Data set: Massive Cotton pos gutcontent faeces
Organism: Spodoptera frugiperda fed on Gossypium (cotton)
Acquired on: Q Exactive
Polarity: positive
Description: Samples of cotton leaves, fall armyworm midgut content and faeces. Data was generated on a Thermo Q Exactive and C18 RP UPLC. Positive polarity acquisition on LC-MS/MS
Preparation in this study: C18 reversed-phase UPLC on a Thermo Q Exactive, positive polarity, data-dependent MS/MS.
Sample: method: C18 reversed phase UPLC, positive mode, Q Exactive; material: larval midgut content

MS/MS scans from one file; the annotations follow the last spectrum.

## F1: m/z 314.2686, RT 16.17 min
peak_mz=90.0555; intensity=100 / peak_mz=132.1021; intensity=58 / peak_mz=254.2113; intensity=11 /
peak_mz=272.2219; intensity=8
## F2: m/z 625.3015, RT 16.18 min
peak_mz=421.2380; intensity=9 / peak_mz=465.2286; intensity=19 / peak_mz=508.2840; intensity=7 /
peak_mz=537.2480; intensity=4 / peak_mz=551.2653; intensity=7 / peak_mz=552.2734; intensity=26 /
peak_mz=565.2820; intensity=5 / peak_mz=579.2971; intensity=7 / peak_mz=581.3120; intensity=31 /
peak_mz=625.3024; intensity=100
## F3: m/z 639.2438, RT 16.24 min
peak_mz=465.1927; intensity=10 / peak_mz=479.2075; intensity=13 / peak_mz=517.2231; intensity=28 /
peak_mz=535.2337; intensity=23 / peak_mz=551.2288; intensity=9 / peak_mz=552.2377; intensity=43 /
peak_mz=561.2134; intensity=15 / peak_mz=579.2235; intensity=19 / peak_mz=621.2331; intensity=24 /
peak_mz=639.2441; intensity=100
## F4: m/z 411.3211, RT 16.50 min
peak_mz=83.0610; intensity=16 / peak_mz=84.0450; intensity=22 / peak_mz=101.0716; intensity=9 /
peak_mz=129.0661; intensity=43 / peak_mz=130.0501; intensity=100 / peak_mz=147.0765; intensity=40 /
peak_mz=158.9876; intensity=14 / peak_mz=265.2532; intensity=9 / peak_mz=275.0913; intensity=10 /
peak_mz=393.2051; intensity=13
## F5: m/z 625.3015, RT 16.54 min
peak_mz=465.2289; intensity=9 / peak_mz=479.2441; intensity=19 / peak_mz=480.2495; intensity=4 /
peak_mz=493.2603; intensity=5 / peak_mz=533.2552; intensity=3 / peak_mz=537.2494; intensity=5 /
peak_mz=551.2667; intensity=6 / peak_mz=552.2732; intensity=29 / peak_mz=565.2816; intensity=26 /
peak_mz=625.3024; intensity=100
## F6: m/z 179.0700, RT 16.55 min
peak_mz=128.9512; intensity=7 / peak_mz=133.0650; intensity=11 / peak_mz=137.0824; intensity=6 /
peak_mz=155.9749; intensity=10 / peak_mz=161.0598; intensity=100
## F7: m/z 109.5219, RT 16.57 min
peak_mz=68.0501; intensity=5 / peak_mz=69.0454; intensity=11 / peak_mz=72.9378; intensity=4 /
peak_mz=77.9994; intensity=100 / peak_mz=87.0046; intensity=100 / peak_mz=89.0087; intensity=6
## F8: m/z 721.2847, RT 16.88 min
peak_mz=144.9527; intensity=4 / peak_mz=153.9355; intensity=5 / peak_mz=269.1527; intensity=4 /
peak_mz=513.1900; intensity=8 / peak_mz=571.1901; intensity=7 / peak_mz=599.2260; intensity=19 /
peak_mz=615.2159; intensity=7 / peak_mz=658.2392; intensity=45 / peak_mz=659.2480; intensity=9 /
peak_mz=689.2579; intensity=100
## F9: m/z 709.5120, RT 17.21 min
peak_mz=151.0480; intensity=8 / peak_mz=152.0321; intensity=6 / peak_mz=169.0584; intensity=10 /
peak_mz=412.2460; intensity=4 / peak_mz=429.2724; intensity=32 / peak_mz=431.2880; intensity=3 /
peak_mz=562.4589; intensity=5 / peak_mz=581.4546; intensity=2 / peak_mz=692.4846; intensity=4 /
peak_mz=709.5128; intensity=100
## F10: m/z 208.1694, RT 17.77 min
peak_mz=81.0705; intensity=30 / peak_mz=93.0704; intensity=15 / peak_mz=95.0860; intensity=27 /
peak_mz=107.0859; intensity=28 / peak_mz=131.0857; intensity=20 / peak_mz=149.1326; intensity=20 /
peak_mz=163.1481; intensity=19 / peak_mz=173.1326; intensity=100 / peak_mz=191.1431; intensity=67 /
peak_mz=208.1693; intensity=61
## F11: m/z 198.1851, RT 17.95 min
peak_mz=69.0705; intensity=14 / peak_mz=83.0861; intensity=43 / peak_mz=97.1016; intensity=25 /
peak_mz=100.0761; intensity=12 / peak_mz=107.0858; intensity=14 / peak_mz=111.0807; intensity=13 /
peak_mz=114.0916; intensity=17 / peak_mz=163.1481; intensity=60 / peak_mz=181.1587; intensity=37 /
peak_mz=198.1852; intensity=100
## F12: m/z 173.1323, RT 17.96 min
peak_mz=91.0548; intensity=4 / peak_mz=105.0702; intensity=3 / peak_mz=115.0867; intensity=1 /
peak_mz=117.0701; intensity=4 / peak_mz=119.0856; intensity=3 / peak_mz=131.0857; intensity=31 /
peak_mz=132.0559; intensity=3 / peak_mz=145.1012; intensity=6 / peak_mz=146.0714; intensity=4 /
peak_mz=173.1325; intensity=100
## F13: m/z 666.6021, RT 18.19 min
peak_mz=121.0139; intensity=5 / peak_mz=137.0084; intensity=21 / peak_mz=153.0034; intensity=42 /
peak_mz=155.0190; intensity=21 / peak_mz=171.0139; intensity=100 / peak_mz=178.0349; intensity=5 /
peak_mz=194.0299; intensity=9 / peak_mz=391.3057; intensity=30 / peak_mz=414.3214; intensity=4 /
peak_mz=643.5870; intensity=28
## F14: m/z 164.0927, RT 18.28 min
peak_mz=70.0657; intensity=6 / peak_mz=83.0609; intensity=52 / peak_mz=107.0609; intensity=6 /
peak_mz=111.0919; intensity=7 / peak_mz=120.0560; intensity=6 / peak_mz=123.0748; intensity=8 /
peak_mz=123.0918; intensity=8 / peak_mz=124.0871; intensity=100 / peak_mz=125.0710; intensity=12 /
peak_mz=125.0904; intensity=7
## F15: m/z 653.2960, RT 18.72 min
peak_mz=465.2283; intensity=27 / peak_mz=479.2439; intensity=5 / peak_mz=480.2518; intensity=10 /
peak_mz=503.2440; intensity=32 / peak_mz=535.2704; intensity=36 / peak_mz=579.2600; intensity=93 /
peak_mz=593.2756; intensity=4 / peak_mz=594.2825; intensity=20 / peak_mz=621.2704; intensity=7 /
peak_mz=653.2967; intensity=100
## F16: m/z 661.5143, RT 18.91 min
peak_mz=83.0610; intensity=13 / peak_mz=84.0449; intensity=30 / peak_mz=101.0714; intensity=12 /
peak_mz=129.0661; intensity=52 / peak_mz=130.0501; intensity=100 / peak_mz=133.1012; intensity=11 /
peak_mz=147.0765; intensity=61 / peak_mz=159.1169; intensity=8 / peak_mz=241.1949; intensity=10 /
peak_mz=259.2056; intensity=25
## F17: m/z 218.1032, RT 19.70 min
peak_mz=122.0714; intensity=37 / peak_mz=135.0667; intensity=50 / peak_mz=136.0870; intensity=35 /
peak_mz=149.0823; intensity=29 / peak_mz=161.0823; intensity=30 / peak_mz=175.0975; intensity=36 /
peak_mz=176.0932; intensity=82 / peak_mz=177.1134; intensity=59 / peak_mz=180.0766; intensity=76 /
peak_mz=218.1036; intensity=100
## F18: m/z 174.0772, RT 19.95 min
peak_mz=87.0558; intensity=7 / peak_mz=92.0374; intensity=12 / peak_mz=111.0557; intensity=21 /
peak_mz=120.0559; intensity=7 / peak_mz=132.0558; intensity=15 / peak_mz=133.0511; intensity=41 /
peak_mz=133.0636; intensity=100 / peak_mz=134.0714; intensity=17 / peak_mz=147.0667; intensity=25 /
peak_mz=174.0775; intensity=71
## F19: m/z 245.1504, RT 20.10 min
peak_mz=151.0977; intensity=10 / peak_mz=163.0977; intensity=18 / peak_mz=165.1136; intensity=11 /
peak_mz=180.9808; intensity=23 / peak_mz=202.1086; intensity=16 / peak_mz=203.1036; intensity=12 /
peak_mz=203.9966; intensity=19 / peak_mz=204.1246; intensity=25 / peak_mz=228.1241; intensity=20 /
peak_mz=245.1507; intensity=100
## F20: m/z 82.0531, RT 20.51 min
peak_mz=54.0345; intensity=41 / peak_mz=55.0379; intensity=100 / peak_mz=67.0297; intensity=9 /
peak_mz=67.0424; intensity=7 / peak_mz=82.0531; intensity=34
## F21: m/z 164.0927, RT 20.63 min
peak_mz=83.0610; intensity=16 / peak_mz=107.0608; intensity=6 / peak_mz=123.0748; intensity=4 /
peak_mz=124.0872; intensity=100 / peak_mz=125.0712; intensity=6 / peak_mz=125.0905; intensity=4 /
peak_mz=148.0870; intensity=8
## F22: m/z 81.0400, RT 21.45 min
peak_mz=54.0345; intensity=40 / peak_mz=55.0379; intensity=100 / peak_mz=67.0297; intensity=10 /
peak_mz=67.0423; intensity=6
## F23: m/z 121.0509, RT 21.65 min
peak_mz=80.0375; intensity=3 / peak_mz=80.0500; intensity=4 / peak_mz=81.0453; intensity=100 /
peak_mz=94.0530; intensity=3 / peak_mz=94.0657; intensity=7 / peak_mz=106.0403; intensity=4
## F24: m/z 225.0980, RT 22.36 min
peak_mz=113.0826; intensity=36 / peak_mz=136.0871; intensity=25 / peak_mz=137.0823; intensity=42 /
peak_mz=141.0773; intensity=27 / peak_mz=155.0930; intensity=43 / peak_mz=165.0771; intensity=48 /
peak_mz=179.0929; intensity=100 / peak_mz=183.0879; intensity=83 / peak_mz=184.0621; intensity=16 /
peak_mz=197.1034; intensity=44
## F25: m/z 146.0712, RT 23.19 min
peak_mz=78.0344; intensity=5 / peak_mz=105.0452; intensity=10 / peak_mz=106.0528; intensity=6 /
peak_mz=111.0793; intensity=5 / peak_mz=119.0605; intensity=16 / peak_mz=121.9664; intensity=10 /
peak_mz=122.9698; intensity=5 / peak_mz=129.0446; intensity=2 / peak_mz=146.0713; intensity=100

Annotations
F1 (314.2686): Ion C18H36NO3+, likely [M+H]+ of C18H35NO3; structure open. Class: Carboxylic acids and derivatives. Confidence 0.96.
Fragment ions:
272.2219 = C15H30NO3+ loss of C3H6
254.2113 = C15H28NO2+ loss of C3H8O
132.1021 = C6H14NO2+
90.0555 = C3H8NO2+
F2 (625.3015): Ion formula C36H41N4O6+; adduct and structure open. Class: Tetrapyrroles and derivatives.
Fragment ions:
625.3024 = C36H41N4O6+ precursor
581.3120 = C35H41N4O4+ loss of CO2
579.2971 = C35H39N4O4+ loss of CH2O2
565.2820 = C34H37N4O4+ loss of C2H4O2
552.2734 = C33H36N4O4+•
551.2653 = C33H35N4O4+ loss of C3H6O2
421.2380 = C27H33O4+
Structure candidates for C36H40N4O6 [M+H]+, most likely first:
C=Cc1c(C)c2cc3nc(c(CC(=O)OC)c4nc(cc5[nH]c(cc1[nH]2)c(C)c5CC)C(C)=C4C(=O)O)C(CCC(=O)OC)C3C 0.40
C=Cc1c2[nH]c(c1C)C=c1[nH]c(c(C)c1CC(=O)O)=Cc1[nH]c(c(CCC(=O)OC)c1C)C=c1[nH]c(c(C)c1CCC(=O)OC)=C2 (in silico) 0.03
other 0.57
F3 (639.2438): Ion C35H35N4O8+, likely [M+H]+ of C35H34N4O8; structure open. Class: Tetrapyrroles and derivatives. Confidence 0.92.
Fragment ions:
639.2441 = C35H35N4O8+ precursor
561.2134 = C33H29N4O5+ loss of C2H6O3
552.2377 = C32H32N4O5+•
551.2288 = C32H31N4O5+ loss of C3H4O3
517.2231 = C31H33O7+
479.2075 = C28H31O7+
F4 (411.3211): Ion C23H43N2O4+, likely [M+H]+ of C23H42N2O4; structure open. Class: Carboxylic acids and derivatives. Confidence 0.95.
Fragment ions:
265.2532 = C18H33O+
147.0765 = C5H11N2O3+
130.0501 = C5H8NO3+
129.0661 = C5H9N2O2+
101.0716 = C4H9N2O+
84.0450 = C4H6NO+
83.0610 = C4H7N2+
F5 (625.3015): Ion C36H41N4O6+, likely [M+H]+ of C36H40N4O6; structure open. Class: Tetrapyrroles and derivatives. Confidence 0.91.
Fragment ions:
625.3024 = C36H41N4O6+ precursor
565.2816 = C34H37N4O4+ loss of C2H4O2
552.2732 = C33H36N4O4+•
551.2667 = C33H35N4O4+ loss of C3H6O2
537.2494 = C32H33N4O4+ loss of C4H8O2
533.2552 = C33H33N4O3+ loss of C3H8O3
Structure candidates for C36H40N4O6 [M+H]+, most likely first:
COC(=O)CCC1=C(C)c2cc3[nH]c(cc3C)cc3[nH]c(cc4nc(cc1n2)C(CCC(=O)OC)=C4C)c(CCC(=O)OC)c3C 0.10
COC(=O)CCC1=C(C)c2cc3[nH]c(cc4[nH]c(cc5nc(cc1n2)C(CCC(=O)OC)=C5C)c(=C(C)O)c4C)c(=C(C)O)c3C 0.03
other 0.87
F6 (179.0700): Ion C10H11O3+, likely [M+H]+ of C10H10O3; structure open.
Fragment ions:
161.0598 = C10H9O2+ loss of H2O
133.0650 = C9H9O+ loss of CH2O2
Structure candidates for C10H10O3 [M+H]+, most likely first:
Mellein, CC1Cc2cccc(O)c2C(=O)O1 0.09
4-Methoxycinnamic acid, COc1ccc(C=CC(=O)O)cc1 0.05
other 0.86
F7 (109.5219): No confident match or formula.
F8 (721.2847): Not annotated.
F9 (709.5120): Ion C41H70N2NaO6+, likely [M+Na]+ of C41H70N2O6; structure open. Confidence 0.97.
Fragment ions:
709.5128 = C41H70N2NaO6+ precursor
431.2880 = C23H40N2NaO4+
429.2724 = C23H38N2NaO4+
412.2460 = C23H35NNaO4+
169.0584 = C5H10N2NaO3+
152.0321 = C5H7NNaO3+
151.0480 = C5H8N2NaO2+
Structure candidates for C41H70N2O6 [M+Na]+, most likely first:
CCCCCC=CCC=CCCCCCCCC(=O)OC(C)CCCC=CCC=CCCCCCCCC(=O)NC(CCC(N)=O)C(=O)O 0.11
CCCCCC=CCC=CCCCCCCCC(=O)OC(C=CCC=CCCCCC)CCCCCCC(=O)NC(CCC(N)=O)C(=O)O (in silico) 0.04
other 0.85
F10 (208.1694): Ion formula C13H22NO+; adduct and structure open. Confidence 0.99.
Fragment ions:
208.1693 = C13H22NO+ precursor
191.1431 = C13H19O+ loss of NH3
173.1326 = C13H17+ loss of H2O + NH3
163.1481 = C12H19+ loss of CH3NO
149.1326 = C11H17+ loss of C2H5NO
131.0857 = C10H11+ loss of C3H11NO
107.0859 = C8H11+
95.0860 = C7H11+
93.0704 = C7H9+
81.0705 = C6H9+
F11 (198.1851): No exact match. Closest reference: 12-Hydroxy lauric acid, O=C(O)CCCCCCCCCCCO ([M+H-H2O]+ 199.1693), shifted by -0.9840 (+HN -O). Ion formula C12H24NO+. Most simply O replaced by NH (such as acid to amide), position undetermined.
Fragment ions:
198.1852 = C12H24NO+ precursor
181.1587 = C12H21O+ loss of NH3
163.1481 = C12H19+ loss of H2O + NH3
114.0916 = C6H12NO+ loss of C6H12
111.0807 = C7H11O+ loss of C5H13N
107.0858 = C8H11+ loss of C4H13NO
100.0761 = C5H10NO+ loss of C7H14
97.1016 = C7H13+
83.0861 = C6H11+
69.0705 = C5H9+
F12 (173.1323): Ion formula C13H17+; adduct and structure open. Confidence 0.99.
Fragment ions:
173.1325 = C13H17+ precursor
145.1012 = C11H13+ loss of C2H4
131.0857 = C10H11+ loss of C3H6
119.0856 = C9H11+ loss of C4H6
117.0701 = C9H9+ loss of C4H8
105.0702 = C8H9+ loss of C5H8
91.0548 = C7H7+ loss of C6H10
F13 (666.6021): Unknown.
F14 (164.0927): Ion formula C7H10N5+; adduct and structure open. Possibly formed in the source. Confidence 0.95.
Fragment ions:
124.0871 = C6H10N3+ loss of CN2
120.0560 = C6H6N3+ loss of CH4N2
107.0609 = C6H7N2+ loss of CH3N3
83.0609 = C4H7N2+ loss of C3H3N3
70.0657 = C4H8N+ loss of C3H2N4
F15 (653.2960): Ion C37H41N4O7+, likely [M+H]+ of C37H40N4O7; structure open. Class: Tetrapyrroles and derivatives.
Fragment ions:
653.2967 = C37H41N4O7+ precursor
593.2756 = C35H37N4O5+ loss of C2H4O2
579.2600 = C34H35N4O5+ loss of C3H6O2
Structure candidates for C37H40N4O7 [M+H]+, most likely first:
C=Cc1c(C)c2cc3nc(c4c5nc(cc6[nH]c(cc1[nH]2)c(C)c6CC)C(C)=C5C(=O)OC4(OC)C(=O)OC)C(CCC(=O)OC)C3C 0.30
C=Cc1c2[nH]c(c1C)C=C1N=C(C(=C(O)C(=O)OC)C3=NC(=CC4=NC(=C2)C(C)=C4CC)C(C)=C3C(=O)OC)C(CCC(=O)OC)C1C 0.24
CCC1=C(C=O)c2cc3[nH]c(cc4nc(c5c6[nH]c(cc1n2)c(C)c6C(=O)C5(OC)C(=O)OC)C(CCC(=O)OC)C4C)c(C)c3CC (in silico) 0.03
other 0.43
F16 (661.5143): Ion C39H69N2O6+, likely [M+H]+ of C39H68N2O6; structure open. Confidence 0.90.
Fragment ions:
259.2056 = C18H27O+
241.1949 = C18H25+
159.1169 = C12H15+
147.0765 = C5H11N2O3+
133.1012 = C10H13+
130.0501 = C5H8NO3+
129.0661 = C5H9N2O2+
101.0714 = C4H9N2O+
84.0449 = C4H6NO+
83.0610 = C4H7N2+
Structure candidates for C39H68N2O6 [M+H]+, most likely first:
CCC=CCC=CCC=CC(CCCCCCC(=O)NC(CCC(N)=O)C(=O)O)OC(=O)CCCCCCCCCCCCCCC (in silico) 0.08
CCCCCCCCCCCCCCCC(=O)OC(C)C=CCC=CCC=CCCCCCCCC(=O)NC(CCC(N)=O)C(=O)O (in silico) 0.05
CCC=CCC=CC(C=CCCCCCCCC(=O)NC(CCC(N)=O)C(=O)O)OC(=O)CCCCCCCCCCCCCCC (in silico) 0.03
other 0.84
F17 (218.1032): Ion formula C10H12N5O+; adduct and structure open. Another ion of the same compound would help confirm this. Confidence 0.91.
Fragment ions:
218.1036 = C10H12N5O+ precursor
176.0932 = C8H10N5+ loss of C2H2O
175.0975 = C9H11N4+ loss of HNCO
161.0823 = C8H9N4+ loss of C2H3NO
149.0823 = C7H9N4+ loss of C3H3NO
136.0870 = C7H10N3+ loss of C3H2N2O
135.0667 = C6H7N4+ loss of C4H5NO
122.0714 = C6H8N3+ loss of C4H4N2O
F18 (174.0772): Ion formula C8H8N5+; adduct and structure open.
Fragment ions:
174.0775 = C8H8N5+ precursor
147.0667 = C7H7N4+ loss of HCN
134.0714 = C7H8N3+ loss of CN2
133.0636 = C7H7N3+•
133.0511 = C6H5N4+ loss of C2H3N
132.0558 = C7H6N3+ loss of CH2N2
120.0559 = C6H6N3+ loss of C2H2N2
92.0374 = C5H4N2+•
F19 (245.1504): Ion formula C12H17N6+; adduct and structure open. Another ion of the same compound would help confirm this. Confidence 0.98.
Fragment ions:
245.1507 = C12H17N6+ precursor
228.1241 = C12H14N5+ loss of NH3
204.1246 = C10H14N5+ loss of C2H3N
203.1036 = C9H11N6+ loss of C3H6
202.1086 = C10H12N5+ loss of C2H5N
165.1136 = C8H13N4+ loss of C4H4N2
163.0977 = C8H11N4+ loss of C4H6N2
151.0977 = C7H11N4+ loss of C5H6N2
F20 (82.0531): No annotation.
F21 (164.0927): Ion formula C7H10N5+; adduct and structure open. Possibly formed in the source. Confidence 0.92.
Fragment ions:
124.0872 = C6H10N3+ loss of CN2
107.0608 = C6H7N2+ loss of CH3N3
83.0610 = C4H7N2+ loss of C3H3N3
F22 (81.0400): No annotation.
F23 (121.0509): Best ion formula, uncertain: C5H5N4+.
Fragment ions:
81.0453 = C4H5N2+ loss of CN2
F24 (225.0980): Not annotated.
F25 (146.0712): Ion formula C8H8N3+; adduct and structure open. Confidence 0.97.
Fragment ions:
146.0713 = C8H8N3+ precursor
129.0446 = C8H5N2+ loss of NH3
119.0605 = C7H7N2+ loss of HCN
106.0528 = C6H6N2+•
105.0452 = C6H5N2+ loss of C2H3N
78.0344 = C5H4N+ loss of C3H4N2
